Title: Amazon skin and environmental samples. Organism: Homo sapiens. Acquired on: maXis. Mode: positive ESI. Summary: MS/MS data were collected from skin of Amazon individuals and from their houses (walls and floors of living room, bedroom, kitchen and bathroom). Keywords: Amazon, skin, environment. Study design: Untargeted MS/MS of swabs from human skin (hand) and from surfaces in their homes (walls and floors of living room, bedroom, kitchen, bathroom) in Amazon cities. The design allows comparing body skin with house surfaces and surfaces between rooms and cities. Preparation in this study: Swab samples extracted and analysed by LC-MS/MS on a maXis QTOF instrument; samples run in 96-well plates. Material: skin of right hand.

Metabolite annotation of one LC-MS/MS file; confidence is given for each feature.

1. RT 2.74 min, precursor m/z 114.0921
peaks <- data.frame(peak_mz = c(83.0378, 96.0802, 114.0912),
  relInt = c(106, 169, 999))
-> Ion formula C6H12NO+; adduct and structure open.

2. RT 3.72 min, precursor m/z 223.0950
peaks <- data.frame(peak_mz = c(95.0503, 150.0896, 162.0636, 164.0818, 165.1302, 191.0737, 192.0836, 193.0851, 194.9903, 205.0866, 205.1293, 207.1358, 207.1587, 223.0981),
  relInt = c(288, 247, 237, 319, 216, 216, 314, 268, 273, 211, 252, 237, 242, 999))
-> Unknown.

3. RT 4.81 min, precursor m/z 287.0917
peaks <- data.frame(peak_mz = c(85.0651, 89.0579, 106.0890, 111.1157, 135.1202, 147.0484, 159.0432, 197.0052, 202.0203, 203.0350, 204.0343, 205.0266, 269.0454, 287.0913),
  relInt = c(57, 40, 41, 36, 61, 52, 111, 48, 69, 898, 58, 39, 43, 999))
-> Ion C16H15O5+, likely [M+H]+ of C16H14O5; structure open. Likely class: Coumarins and derivatives.
Chance of each structure for C16H14O5 [M+H]+: 32% Oxypeucedanin, CC1(C)OC1COc1c2ccoc2cc2oc(=O)ccc12; 10% 4-(1-hydroxy-3-methylbut-3-enoxy)furo[3,2-g]chromen-7-one, C=C(C)CC(O)Oc1c2ccoc2cc2oc(=O)ccc12; 7% Pabulenol, C=C(C)C(O)COc1c2ccoc2cc2oc(=O)ccc12; 51% other

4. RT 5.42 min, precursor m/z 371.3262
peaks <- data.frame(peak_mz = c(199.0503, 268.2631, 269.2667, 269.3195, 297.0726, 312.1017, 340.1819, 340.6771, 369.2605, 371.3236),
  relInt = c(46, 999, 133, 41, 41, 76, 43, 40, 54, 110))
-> Ion formula C21H43N2O3+; adduct and structure open.

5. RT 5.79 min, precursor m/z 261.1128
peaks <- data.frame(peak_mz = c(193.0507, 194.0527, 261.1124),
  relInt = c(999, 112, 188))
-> Ion formula C15H17O4+; adduct and structure open.

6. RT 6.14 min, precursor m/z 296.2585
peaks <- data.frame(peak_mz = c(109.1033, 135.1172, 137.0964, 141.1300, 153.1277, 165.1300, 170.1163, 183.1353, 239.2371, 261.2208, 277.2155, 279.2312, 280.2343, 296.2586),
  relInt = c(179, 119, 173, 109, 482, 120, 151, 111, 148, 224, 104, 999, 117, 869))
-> Ion formula C18H34NO2+; adduct and structure open.

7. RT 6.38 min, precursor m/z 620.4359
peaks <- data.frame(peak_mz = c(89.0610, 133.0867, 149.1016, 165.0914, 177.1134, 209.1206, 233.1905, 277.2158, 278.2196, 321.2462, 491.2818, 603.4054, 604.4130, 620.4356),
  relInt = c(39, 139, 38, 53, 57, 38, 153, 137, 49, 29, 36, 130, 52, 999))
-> No confident match or formula.

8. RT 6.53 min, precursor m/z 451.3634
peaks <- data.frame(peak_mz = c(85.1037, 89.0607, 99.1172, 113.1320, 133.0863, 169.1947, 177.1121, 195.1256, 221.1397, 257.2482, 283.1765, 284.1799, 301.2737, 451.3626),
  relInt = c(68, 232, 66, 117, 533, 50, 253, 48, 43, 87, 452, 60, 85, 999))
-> Ion C24H51O7+, likely [M+H]+ of C24H50O7; structure open. Likely class: Organooxygen compounds.
Chance of each structure for C24H50O7 [M+H]+: 46% Hexaethylene glycol monododecyl ether, CCCCCCCCCCCCOCCOCCOCCOCCOCCOCCO; 54% other

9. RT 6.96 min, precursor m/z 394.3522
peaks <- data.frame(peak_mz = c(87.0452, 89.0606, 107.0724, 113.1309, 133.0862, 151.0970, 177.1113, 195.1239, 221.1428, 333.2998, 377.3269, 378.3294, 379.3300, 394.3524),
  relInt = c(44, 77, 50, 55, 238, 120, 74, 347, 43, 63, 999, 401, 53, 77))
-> Ion C21H48NO5+, likely [M+NH4]+ of C21H44O5; structure open. Likely class: Organooxygen compounds.
Chance of each structure for C21H44O5 [M+NH4]+: 24% 2-[2-[2-(2-tridecoxyethoxy)ethoxy]ethoxy]ethanol, CCCCCCCCCCCCCOCCOCCOCCOCCO; 10% 2-[2-[2-[2-(11-methyldodecoxy)ethoxy]ethoxy]ethoxy]ethanol, CC(C)CCCCCCCCCCOCCOCCOCCOCCO; 3% CCCCCCCCCC(C)CCOCCOCCOCCOCCO (in silico); 63% other

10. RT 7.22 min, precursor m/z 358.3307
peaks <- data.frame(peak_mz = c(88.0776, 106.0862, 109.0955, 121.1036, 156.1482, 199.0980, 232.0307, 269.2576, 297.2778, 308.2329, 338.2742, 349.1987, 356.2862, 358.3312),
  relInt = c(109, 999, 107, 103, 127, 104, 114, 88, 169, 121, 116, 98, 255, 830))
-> Ion formula C21H44NO3+; adduct and structure open.

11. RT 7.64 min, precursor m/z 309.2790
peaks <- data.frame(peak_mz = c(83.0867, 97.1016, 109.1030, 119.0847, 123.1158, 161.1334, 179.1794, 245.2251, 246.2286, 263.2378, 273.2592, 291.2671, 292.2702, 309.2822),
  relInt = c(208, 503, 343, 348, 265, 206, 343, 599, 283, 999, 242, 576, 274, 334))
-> Ion formula C20H37O2+; adduct and structure open.

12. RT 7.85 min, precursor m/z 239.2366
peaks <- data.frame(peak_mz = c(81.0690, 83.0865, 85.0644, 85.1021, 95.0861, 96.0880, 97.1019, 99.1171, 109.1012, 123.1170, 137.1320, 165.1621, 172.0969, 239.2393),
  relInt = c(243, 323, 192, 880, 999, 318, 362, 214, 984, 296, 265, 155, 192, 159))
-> Ion formula C16H31O+; adduct and structure open.

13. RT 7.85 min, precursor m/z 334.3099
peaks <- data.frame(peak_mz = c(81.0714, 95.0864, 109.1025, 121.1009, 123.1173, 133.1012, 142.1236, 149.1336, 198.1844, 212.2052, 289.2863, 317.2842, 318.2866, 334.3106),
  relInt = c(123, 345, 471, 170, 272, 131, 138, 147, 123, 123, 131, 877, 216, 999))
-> Ion formula C22H40NO+; adduct and structure open.

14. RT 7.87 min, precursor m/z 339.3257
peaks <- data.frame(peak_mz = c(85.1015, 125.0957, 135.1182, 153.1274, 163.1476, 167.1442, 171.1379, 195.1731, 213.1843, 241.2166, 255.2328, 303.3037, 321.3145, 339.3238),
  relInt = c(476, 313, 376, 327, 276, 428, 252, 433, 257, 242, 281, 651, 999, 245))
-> Ion formula C22H43O2+; adduct and structure open.

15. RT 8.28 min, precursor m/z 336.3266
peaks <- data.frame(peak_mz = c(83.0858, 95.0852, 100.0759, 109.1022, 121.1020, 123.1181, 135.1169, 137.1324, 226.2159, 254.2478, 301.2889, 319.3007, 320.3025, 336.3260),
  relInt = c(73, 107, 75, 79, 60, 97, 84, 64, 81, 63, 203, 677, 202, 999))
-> Ion formula probably C22H42NO+.

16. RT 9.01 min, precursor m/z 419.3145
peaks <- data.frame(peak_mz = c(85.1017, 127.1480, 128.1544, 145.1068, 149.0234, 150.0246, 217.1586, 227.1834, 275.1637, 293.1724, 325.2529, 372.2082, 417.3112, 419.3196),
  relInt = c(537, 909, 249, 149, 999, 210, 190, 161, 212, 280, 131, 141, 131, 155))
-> Ion formula C26H43O4+; adduct and structure open. Likely class: Benzene and substituted derivatives.
Chance of each structure for C26H42O4 [M+H]+: 10% Diisononyl phthalate, CC(C)CCCCCCOC(=O)c1ccccc1C(=O)OCCCCCCC(C)C; 3% Octyl decyl phthalate, CCCCCCCCCCOC(=O)c1ccccc1C(=O)OCCCCCCCC; 3% Bis(3,5,5-trimethylhexyl) phthalate, CC(CCOC(=O)c1ccccc1C(=O)OCCC(C)CC(C)(C)C)CC(C)(C)C; 84% other
